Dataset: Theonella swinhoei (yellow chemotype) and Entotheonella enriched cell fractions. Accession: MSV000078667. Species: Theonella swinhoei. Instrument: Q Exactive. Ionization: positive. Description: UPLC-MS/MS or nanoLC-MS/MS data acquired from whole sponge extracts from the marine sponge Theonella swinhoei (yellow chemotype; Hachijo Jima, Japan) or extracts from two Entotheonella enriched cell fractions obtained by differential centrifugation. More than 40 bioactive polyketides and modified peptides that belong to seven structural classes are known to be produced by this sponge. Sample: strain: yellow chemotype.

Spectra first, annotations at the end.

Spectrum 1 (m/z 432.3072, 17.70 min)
104.0701 ... 100 <C4H10NO2+> | 122.0803 ... 78 <C4H12NO3+> |
86.0598 ... 21 <C4H8NO+> | 56.0499 ... 18 <C3H6N+> |
414.2970 ... 15 <C26H40NO3+ (loss of H2O)> | 119.0848 ... 15 <C9H11+> |
71.0856 ... 14 <C5H11+> | 91.0541 ... 14 <C7H7+> |
93.0695 ... 13 <C7H9+> | 81.0699 ... 7 <C6H9+> |
57.0703 ... 7 <C4H9+> | 82.9893 ... 6 |
107.0851 ... 6 <C8H11+> | 117.0690 ... 6 <C9H9+> |
67.0544 ... 5 <C5H7+> | 57.0338 ... 5 <C3H5O+> |
89.0595 ... 5 | 68.0497 ... 5 <C4H6N+> |
85.1013 ... 5 <C6H13+> | 92.0430 ... 5 |
131.0850 ... 5 <C10H11+> | 386.9074 ... 4 |
79.0546 ... 4 | 133.0850 ... 3 |
95.0853 ... 3 | 123.0839 ... 3 |
105.0684 ... 3 | 357.1302 ... 3 |
71.0645 ... 3 | 63.9146 ... 3
Spectrum 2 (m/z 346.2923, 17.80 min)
104.0702 ... 100 <C4H10NO2+> | 122.0804 ... 94 <C4H12NO3+> |
328.2818 ... 77 <C19H38NO3+ (loss of H2O)> | 86.0599 ... 29 <C4H8NO+> |
89.0596 ... 22 | 119.0847 ... 18 |
56.0500 ... 17 | 329.2853 ... 16 |
57.0338 ... 9 | 133.0848 ... 7 |
81.0698 ... 5 <C6H9+> | 105.0735 ... 5 |
109.1008 ... 5 <C8H13+> | 69.0700 ... 4 |
95.0852 ... 3 <C7H11+> | 85.1011 ... 3 <C6H13+> |
113.0589 ... 2 | 68.0498 ... 2 |
83.0855 ... 2 <C6H11+> | 71.0858 ... 2 |
67.0544 ... 2 | 87.0435 ... 2 |
103.0384 ... 2 | 57.0704 ... 2 |
123.0841 ... 2 | 330.2876 ... 2 |
120.0880 ... 1 | 74.0599 ... 1 |
110.9483 ... 1 | 123.1160 ... 1 <C9H15+> |
127.8684 ... 1
Spectrum 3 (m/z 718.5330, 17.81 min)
95.0854 ... 100 <C7H11+> | 184.0718 ... 72 <C5H15NO4P+> |
81.0698 ... 69 <C6H9+> | 69.0700 ... 67 <C5H9+> |
71.0858 ... 65 <C5H11+> | 57.0703 ... 61 <C4H9+> |
109.1007 ... 56 <C8H13+> | 83.0854 ... 48 <C6H11+> |
85.1013 ... 46 <C6H13+> | 97.1007 ... 46 <C7H13+> |
67.0544 ... 43 <C5H7+> | 92.0443 ... 30 |
89.0596 ... 28 | 55.0546 ... 26 <C4H7+> |
123.1158 ... 24 <C9H15+> | 121.1002 ... 10 <C9H13+> |
59.0493 ... 10 <C3H7O+> | 96.0886 ... 9 |
135.1163 ... 9 <C10H15+> | 111.1165 ... 9 <C8H15+> |
239.2354 ... 8 <C16H31O+> | 59.0608 ... 8 |
93.0697 ... 7 <C7H9+> | 79.0542 ... 7 <C6H7+> |
694.3042 ... 7 | 654.9988 ... 7 |
548.9426 ... 6 | 86.0962 ... 6 <C5H12N+> |
291.2297 ... 6 <C19H31O2+> | 107.0848 ... 6 <C8H11+> |
417.0800 ... 6 | 137.1315 ... 5 <C10H17+> |
86.0249 ... 5
Spectrum 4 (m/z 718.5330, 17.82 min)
95.0853 ... 100 <C7H11+> | 57.0703 ... 76 <C4H9+> |
71.0857 ... 69 <C5H11+> | 69.0700 ... 66 <C5H9+> |
81.0698 ... 65 <C6H9+> | 109.1006 ... 63 <C8H13+> |
83.0854 ... 61 <C6H11+> | 184.0719 ... 55 <C5H15NO4P+> |
67.0545 ... 48 <C5H7+> | 97.1010 ... 46 <C7H13+> |
85.1011 ... 41 <C6H13+> | 123.1161 ... 29 <C9H15+> |
135.1157 ... 24 <C10H15+> | 55.0546 ... 23 <C4H7+> |
121.1006 ... 21 <C9H13+> | 92.0376 ... 14 |
149.1313 ... 10 <C11H17+> | 93.0696 ... 9 <C7H9+> |
96.0884 ... 8 | 89.0597 ... 7 |
82.0732 ... 7 | 111.1158 ... 6 <C8H15+> |
85.0649 ... 6 <C5H9O+> | 375.0513 ... 6 |
308.2913 ... 5 | 59.0494 ... 5 <C3H7O+> |
332.0289 ... 5 | 151.1463 ... 5 <C11H19+> |
137.1302 ... 5 | 107.0848 ... 5 <C8H11+> |
86.1047 ... 4 | 152.0423 ... 4 |
75.0468 ... 4
Spectrum 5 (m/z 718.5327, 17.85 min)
95.0853 ... 100 <C7H11+> | 81.0698 ... 80 <C6H9+> |
83.0855 ... 75 <C6H11+> | 57.0703 ... 73 <C4H9+> |
71.0857 ... 63 <C5H11+> | 109.1006 ... 62 <C8H13+> |
69.0701 ... 61 <C5H9+> | 67.0545 ... 48 <C5H7+> |
97.1009 ... 46 <C7H13+> | 85.1012 ... 42 <C6H13+> |
184.0721 ... 38 <C5H15NO4P+> | 55.0547 ... 24 <C4H7+> |
121.1003 ... 24 <C9H13+> | 135.1157 ... 23 <C10H15+> |
265.2500 ... 18 <C18H33O+> | 308.2917 ... 16 <C20H38NO+> |
577.5117 ... 10 | 123.1162 ... 9 <C9H15+> |
92.0437 ... 9 | 107.0850 ... 8 <C8H11+> |
93.0699 ... 8 <C7H9+> | 59.0494 ... 8 <C3H7O+> |
111.1163 ... 8 <C8H15+> | 99.0796 ... 7 <C6H11O+> |
149.1310 ... 6 <C11H17+> | 339.2862 ... 5 <C21H39O3+> |
239.2333 ... 5 | 79.0542 ... 5 <C6H7+> |
377.2446 ... 4 | 72.0891 ... 4 |
259.0802 ... 4 | 329.9054 ... 4 |
59.0342 ... 3 | 82.0737 ... 3
Spectrum 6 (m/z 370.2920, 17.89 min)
104.0702 ... 100 <C4H10NO2+> | 122.0804 ... 74 <C4H12NO3+> |
101.0594 ... 67 <C5H9O2+> | 129.0540 ... 43 <C6H9O3+> |
147.0641 ... 37 <C6H11O4+> | 111.0436 ... 32 <C6H7O2+> |
352.2825 ... 29 <C21H38NO3+ (loss of H2O)> | 86.0601 ... 25 <C4H8NO+> |
56.0499 ... 17 <C3H6N+> | 71.0857 ... 17 <C5H11+> |
57.0703 ... 16 <C4H9+> | 81.0696 ... 14 <C6H9+> |
95.0852 ... 14 <C7H11+> | 57.0339 ... 7 <C3H5O+> |
353.2841 ... 7 | 109.1005 ... 6 <C8H13+> |
368.3842 ... 6 | 83.0489 ... 5 <C5H7O+> |
55.0548 ... 4 <C4H7+> | 67.0545 ... 4 <C5H7+> |
166.0954 ... 4 | 167.0805 ... 4 |
93.0700 ... 4 | 148.0674 ... 4 |
83.0854 ... 3 | 208.1077 ... 3 |
69.0701 ... 3 | 59.0497 ... 3
Spectrum 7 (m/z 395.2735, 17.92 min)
395.2733 ... 100 <C21H40NaO5+ precursor> | 119.0850 ... 36 <C9H11+> |
101.0593 ... 25 <C5H9O2+> | 92.0443 ... 8 |
150.0252 ... 6 | 87.0439 ... 5 <C4H7O2+> |
95.0858 ... 2 <C7H11+> | 57.0702 ... 2 <C4H9+>
Spectrum 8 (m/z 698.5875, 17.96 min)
236.1470 ... 100 <C10H22NO5+> | 119.0851 ... 79 <C9H11+> |
474.3766 ... 35 <C26H52NO6+> | 460.3611 ... 25 <C25H50NO6+> |
456.3659 ... 20 <C26H50NO5+> | 92.0368 ... 17 |
144.1012 ... 12 <C7H14NO2+> | 237.1502 ... 11 |
698.5830 ... 10 <C41H80NO7+ precursor> | 442.3456 ... 10 |
120.9651 ... 10 | 57.0702 ... 9 <C4H9+> |
95.0856 ... 9 <C7H11+> | 475.3763 ... 8 |
71.0858 ... 7 <C5H11+> | 120.0874 ... 6 |
457.3671 ... 6 | 85.1015 ... 6 <C6H13+> |
443.3503 ... 6 | 123.1161 ... 6 <C9H15+> |
83.0853 ... 6 <C6H11+> | 139.9991 ... 5 |
89.0596 ... 5 | 81.1099 ... 4
Spectrum 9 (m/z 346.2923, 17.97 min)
104.0701 ... 100 <C4H10NO2+> | 122.0804 ... 93 <C4H12NO3+> |
328.2816 ... 71 <C19H38NO3+ (loss of H2O)> | 86.0600 ... 24 <C4H8NO+> |
56.0499 ... 22 | 89.0596 ... 18 |
329.2856 ... 14 | 57.0338 ... 8 |
116.0521 ... 6 | 123.0839 ... 6 |
133.0849 ... 6 | 71.0857 ... 5 |
113.0590 ... 5 | 105.0735 ... 5 |
85.1010 ... 4 <C6H13+> | 81.0699 ... 3 <C6H9+> |
95.0849 ... 3 <C7H11+> | 92.0443 ... 3 |
57.0702 ... 2 | 69.0701 ... 2 |
109.1006 ... 2 <C8H13+> | 87.0438 ... 2 |
68.0498 ... 2 | 179.9949 ... 1 |
74.0601 ... 1 | 310.2681 ... 1 |
97.1011 ... 1 <C7H13+> | 83.0855 ... 1 <C6H11+> |
123.1158 ... 1 <C9H15+> | 69.0335 ... 1 |
124.0846 ... 1
Spectrum 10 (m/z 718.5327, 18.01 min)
95.0852 ... 100 <C7H11+> | 81.0698 ... 69 <C6H9+> |
83.0855 ... 58 <C6H11+> | 57.0702 ... 57 <C4H9+> |
69.0700 ... 54 <C5H9+> | 97.1009 ... 51 <C7H13+> |
109.1005 ... 51 <C8H13+> | 71.0857 ... 50 <C5H11+> |
184.0718 ... 46 <C5H15NO4P+> | 85.1012 ... 36 <C6H13+> |
67.0544 ... 31 <C5H7+> | 121.1004 ... 26 <C9H13+> |
55.0546 ... 22 <C4H7+> | 123.1160 ... 19 <C9H15+> |
308.2910 ... 11 | 135.1151 ... 10 |
59.0494 ... 9 <C3H7O+> | 111.1165 ... 9 <C8H15+> |
107.0851 ... 9 <C8H11+> | 99.0798 ... 7 <C6H11O+> |
89.0595 ... 7 | 93.0696 ... 6 <C7H9+> |
98.1042 ... 6 | 72.0892 ... 5 |
152.8785 ... 5 | 75.0153 ... 4
Spectrum 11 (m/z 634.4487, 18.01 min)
89.0596 ... 100 <C4H9O2+> | 71.0857 ... 38 <C5H11+> |
133.0852 ... 37 <C6H13O3+> | 85.1010 ... 23 <C6H13+> |
57.0703 ... 21 <C4H9+> | 87.0438 ... 16 <C4H7O2+> |
247.2030 ... 15 | 121.0642 ... 14 <C8H9O+> |
147.0790 ... 14 <C10H11O+> | 291.2268 ... 13 |
95.0850 ... 6 <C7H11+> | 165.0898 ... 4 <C10H13O2+> |
192.9384 ... 3 | 97.1009 ... 3 |
69.0701 ... 3 | 144.9725 ... 3 |
487.3681 ... 3 | 81.0697 ... 3 |
83.0857 ... 2
Spectrum 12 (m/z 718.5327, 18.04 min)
95.0853 ... 100 <C7H11+> | 81.0698 ... 73 <C6H9+> |
83.0854 ... 69 <C6H11+> | 57.0703 ... 66 <C4H9+> |
69.0700 ... 60 <C5H9+> | 71.0856 ... 57 <C5H11+> |
109.1006 ... 57 <C8H13+> | 85.1011 ... 45 <C6H13+> |
67.0545 ... 43 <C5H7+> | 97.1008 ... 41 <C7H13+> |
184.0720 ... 29 <C5H15NO4P+> | 121.1005 ... 29 <C9H13+> |
123.1160 ... 28 <C9H15+> | 135.1157 ... 28 <C10H15+> |
55.0546 ... 24 <C4H7+> | 111.1161 ... 10 <C8H15+> |
308.2920 ... 8 <C20H38NO+> | 110.1038 ... 7 |
137.1318 ... 7 <C10H17+> | 577.5078 ... 7 |
96.0887 ... 7 | 107.0851 ... 6 <C8H11+> |
93.0696 ... 6 <C7H9+> | 149.1319 ... 5 <C11H17+> |
346.7570 ... 5 | 671.6624 ... 5 |
447.3429 ... 5 | 113.0955 ... 5 <C7H13O+> |
103.9407 ... 4 | 54.9516 ... 4
Spectrum 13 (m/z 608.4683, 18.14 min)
283.2607 ... 100 <C18H35O2+> | 309.2761 ... 60 <C20H37O2+> |
89.0595 ... 20 | 284.2631 ... 15 |
95.0853 ... 9 <C7H11+> | 307.2609 ... 9 <C20H35O2+> |
109.1003 ... 8 <C8H13+> | 133.0850 ... 7 |
310.2791 ... 7 | 239.1627 ... 6 <C14H23O3+> |
355.0690 ... 5 | 480.5213 ... 5 |
143.8556 ... 4
Spectrum 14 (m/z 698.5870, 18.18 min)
236.1475 ... 100 <C10H22NO5+> | 474.3775 ... 38 <C26H52NO6+> |
442.3477 ... 25 | 119.0847 ... 23 <C9H11+> |
460.3602 ... 22 <C25H50NO6+> | 456.3627 ... 18 |
144.1008 ... 11 <C7H14NO2+> | 475.3805 ... 8 |
698.5855 ... 7 <C41H80NO7+ precursor> | 95.0854 ... 7 <C7H11+> |
461.3586 ... 7 | 113.0457 ... 5 |
435.3422 ... 5 | 278.7354 ... 5 |
345.2052 ... 5 <C21H29O4+> | 72.9212 ... 5 |
134.0489 ... 5 | 71.0854 ... 4
Spectrum 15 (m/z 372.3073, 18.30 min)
104.0702 ... 100 <C4H10NO2+> | 122.0804 ... 91 <C4H12NO3+> |
354.2973 ... 68 <C21H40NO3+ (loss of H2O)> | 86.0599 ... 21 <C4H8NO+> |
56.0500 ... 21 <C3H6N+> | 355.3010 ... 16 |
71.0857 ... 11 <C5H11+> | 121.0642 ... 10 <C8H9O+> |
92.0374 ... 9 | 57.0339 ... 9 <C3H5O+> |
57.0703 ... 8 <C4H9+> | 101.0592 ... 8 <C5H9O2+> |
129.0539 ... 7 <C6H9O3+> | 89.0596 ... 7 |
111.0434 ... 7 <C6H7O2+> | 69.0700 ... 6 <C5H9+> |
147.0637 ... 4 | 95.0852 ... 4 |
81.0699 ... 3 | 68.0497 ... 3 |
105.0732 ... 3 | 97.1009 ... 3 |
121.1004 ... 3 | 109.1006 ... 3 |
85.1010 ... 2 | 165.0914 ... 2 |
67.0543 ... 2 | 275.7820 ... 2 |
166.0609 ... 2 | 74.0599 ... 2 |
195.1022 ... 2
Spectrum 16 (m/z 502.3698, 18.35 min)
89.0596 ... 100 | 71.0857 ... 63 <C5H11+> |
121.0640 ... 52 <C8H9O+> | 133.0853 ... 40 |
85.1009 ... 30 <C6H13+> | 104.0701 ... 29 |
57.0702 ... 26 <C4H9+> | 165.0893 ... 18 <C10H13O2+> |
247.2036 ... 10 <C17H27O+> | 147.0786 ... 5 <C10H11O+> |
85.9175 ... 4 | 52.0230 ... 4
Spectrum 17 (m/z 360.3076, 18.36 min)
104.0701 ... 100 <C4H10NO2+> | 122.0804 ... 84 <C4H12NO3+> |
342.2967 ... 53 <C20H40NO3+ (loss of H2O)> | 86.0599 ... 22 <C4H8NO+> |
56.0500 ... 15 <C3H6N+> | 340.2818 ... 8 |
92.0438 ... 7 | 343.2990 ... 6 |
119.0848 ... 5 <C9H11+> | 57.0339 ... 5 <C3H5O+> |
95.0854 ... 5 <C7H11+> | 69.0700 ... 5 <C5H9+> |
111.0602 ... 4 | 341.2899 ... 4 |
127.8367 ... 4 | 59.0498 ... 3
Spectrum 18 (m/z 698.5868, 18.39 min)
236.1472 ... 100 <C10H22NO5+> | 474.3735 ... 37 |
460.3590 ... 24 <C25H50NO6+> | 92.0370 ... 18 |
456.3657 ... 12 <C26H50NO5+> | 144.1009 ... 11 <C7H14NO2+> |
237.1502 ... 10 | 119.0848 ... 9 <C9H11+> |
698.5900 ... 7 <C41H80NO7+ precursor> | 71.0109 ... 5 |
283.1580 ... 5 | 53.9433 ... 5

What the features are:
1 (432.3072): The ion is C26H42NO4+. Confidence 1.00.
2 (346.2923): Level 3: related to the [M+H]+ ion of Thr-C15:0, CCCCCCCCCCCCCCC(=O)NC(C(=O)O)C(C)O, with +H2 (+2.0157 Da). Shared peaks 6, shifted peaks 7. So [M+H]+ of C19H39NO4. The link is tentative.
3 (718.5330): phosphatidylcholine; PC 31:1; C39H76NO8P; [M+H]+.
4 (718.5330): Level 3: PC 31:1 | C39H76NO8P | [M+H]+.
5 (718.5327): The ion is C39H77NO8P+. Likely class: Glycerophospholipids. Confidence 0.99.
6 (370.2920): The ion is C21H40NO4+. Confidence 0.96.
7 (395.2735): C21H40NaO5+; most likely C21H40O5 as [M+Na]+. No structure assigned. This ion alone may not settle the call.
8 (698.5875): DGTS or DGTA betaine lipid; DGTS 31:0; C41H79NO7; [M+H]+.
9 (346.2923): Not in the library, but it fragments like Thr-C15:0 (CCCCCCCCCCCCCCC(=O)NC(C(=O)O)C(C)O) offset by +2.0157 = +H2. 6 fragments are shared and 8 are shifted. So [M+H]+ of C19H39NO4. The link is tentative.
10 (718.5327): [M+H]+ of PE 34:1, C39H76NO8P. Confidence 0.96.
11 (634.4487): [M+NH4]+ of C33H60O10: Nonoxynol-9, CCCCCCCCCc1ccc(OCCOCCOCCOCCOCCOCCOCCOCCOCCO)cc1, or an isomer much like it.
Ranked candidates for C33H60O10 [M+NH4]+: Nonoxynol-9, CCCCCCCCCc1ccc(OCCOCCOCCOCCOCCOCCOCCOCCOCCO)cc1: 46%; CCCCCCC(C)(C)c1ccc(OCCOCCOCCOCCOCCOCCOCCOCCOCCO)cc1: 8%; CCC(C)CC(C)(CC)c1ccc(OCCOCCOCCOCCOCCOCCOCCOCCOCCO)cc1: 6%; CCC(C)CCC(CC)c1ccc(OCCOCCOCCOCCOCCOCCOCCOCCOCCO)cc1: 6%; not listed: 34%
12 (718.5327): The ion is C39H77NO8P+. Likely class: Glycerophospholipids.
13 (608.4683): C32H66NO9+; most likely C32H62O9 as [M+NH4]+. No structure assigned. Confidence 0.96.
Ranked candidates for C32H62O9 [M+NH4]+: CCCCCCCCC=CCCCCCCCC(=O)OCCOCCOCCOCCOCCOCCOCCO (in silico): 19%; not listed: 81%
14 (698.5870): Lipid: DGTS 31:0 (C41H79NO7, [M+H]+).
15 (372.3073): The ion is C21H42NO4+.
16 (502.3698): The ion is C27H52NO7+. Likely class: Phenol ethers. Confidence 1.00.
17 (360.3076): C20H42NO4+; most likely C20H41NO4 as [M+H]+. No structure assigned. Likely class: Fatty Acyls. Confidence 0.97.
Ranked candidates for C20H41NO4 [M+H]+: [2-amino-3-hydroxy-2-(hydroxymethyl)propyl] hexadecanoate, CCCCCCCCCCCCCCCC(=O)OCC(N)(CO)CO: 27%; [bis(2-hydroxyethyl)amino] hexadecanoate, CCCCCCCCCCCCCCCC(=O)ON(CCO)CCO: 7%; not listed: 66%
18 (698.5868): DGTS 31:0, C41H79NO7, [M+H]+; DGTS or DGTA betaine lipid by its class-specific fragments.
